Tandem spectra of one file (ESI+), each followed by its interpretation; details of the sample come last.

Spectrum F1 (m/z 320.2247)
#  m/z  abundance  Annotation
1  320.2234  100  C19H30NO3+ precursor
2  123.0443  42  C7H7O2+
3  210.1829  9
4  121.0973  6
5  140.1054  6
6  126.0883  6
7  256.2577  5
8  109.1004  5  C8H13+
9  105.0318  5
10  149.0650  4
11  154.1236  4  C9H16NO+
12  227.0938  4
13  201.0590  4
14  168.0107  4
Which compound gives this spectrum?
The ion is C19H30NO3+. RT 4.9 min.

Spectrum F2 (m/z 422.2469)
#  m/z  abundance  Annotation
1  130.0649  100  C9H8N+
2  168.1027  29  C9H14NO2+
3  180.1022  27  C10H14NO2+
4  131.0682  7
5  108.0811  6  C7H10N+
6  150.0919  5  C9H12NO+
7  293.1888  5
8  169.1065  4
9  295.1439  4
10  181.1051  3
11  275.1734  2
12  126.0901  2
13  233.1611  1
14  286.0205  1
Annotation?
Ion C25H32N3O3+, likely [M+H]+ of C25H31N3O3; structure open. RT 4.5 min.

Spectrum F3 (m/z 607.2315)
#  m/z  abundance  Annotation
1  315.0493  100
2  316.0551  17
3  480.1258  12  C26H23FNO5S+
4  484.2513  9
5  331.1654  8
6  605.3236  5
7  481.1287  5
8  435.1197  5  C24H20FN2O3S+
9  317.0822  4
10  137.1379  4
11  564.2877  4
12  109.0656  4
13  289.0034  4
14  605.2216  4
What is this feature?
Formula only (level 4): C33H35FN2O6S, [M+H]+. RT 4.2 min.

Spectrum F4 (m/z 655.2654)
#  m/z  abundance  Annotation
1  325.1078  100  C19H17O5+
2  351.0845  53
3  326.1088  30
4  307.0987  27  C22H13NO+•
5  293.0773  22  C13H13N2O6+
6  265.0844  16
7  352.0844  15  C22H12N2O3+•
8  492.2038  12  C28H30NO7+
9  201.0510  11  C7H9N2O5+
10  653.2875  9
11  655.2712  7  C37H39N2O9+ precursor
12  353.0955  6
13  351.0191  6
14  323.0891  6  C14H15N2O7+
Which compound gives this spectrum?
Ion C37H39N2O9+, likely [M+H]+ of C37H38N2O9; structure open. RT 4.2 min.
Candidates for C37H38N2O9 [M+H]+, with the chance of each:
  COc1cc(CCNC(=O)C=Cc2cc(OC)c3c(c2)C(C(=O)NCCc2ccc(O)cc2)C(c2ccc(O)c(OC)c2)O3)ccc1O (in silico): 0.16
  COc1cc(C2Oc3c(OC)cc(C=CC(=O)NCCCc4ccc(O)cc4)cc3C2C(=O)NCC(O)c2ccc(O)cc2)ccc1O (in silico): 0.03
  something else: 0.81

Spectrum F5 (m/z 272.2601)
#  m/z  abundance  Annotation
1  272.2583  100  C16H34NO2+ precursor
2  104.0711  28  C4H10NO2+
3  254.2526  3
4  189.1572  3
5  135.0442  3
6  143.0555  3
7  156.0762  3
8  93.0742  2
9  208.0992  2
10  236.8763  2
11  118.0529  2
12  181.0428  2
Annotation?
Ion C16H34NO2+, likely [M+H]+ of C16H33NO2; structure open. RT 5.0 min.
Candidates, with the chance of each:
  2-(Dodecyldimethylammonio)acetate, CCCCCCCCCCCC[N+](C)(C)CC(=O)[O-] as [M+H]+: 0.42
  Dodecyl methacrylate, C=C(C)C(=O)OCCCCCCCCCCCC as [M+NH4]+: 0.03
  something else: 0.55

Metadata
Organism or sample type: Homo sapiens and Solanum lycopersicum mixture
Instrument: maXis
Sample metadata: serum percent: 0; extract: 70/30 methanol/water, SPE Oasis HLB; material: mixture of human serum (NIST SRM 1950), human fecal extracts and tomato seedling extract
Data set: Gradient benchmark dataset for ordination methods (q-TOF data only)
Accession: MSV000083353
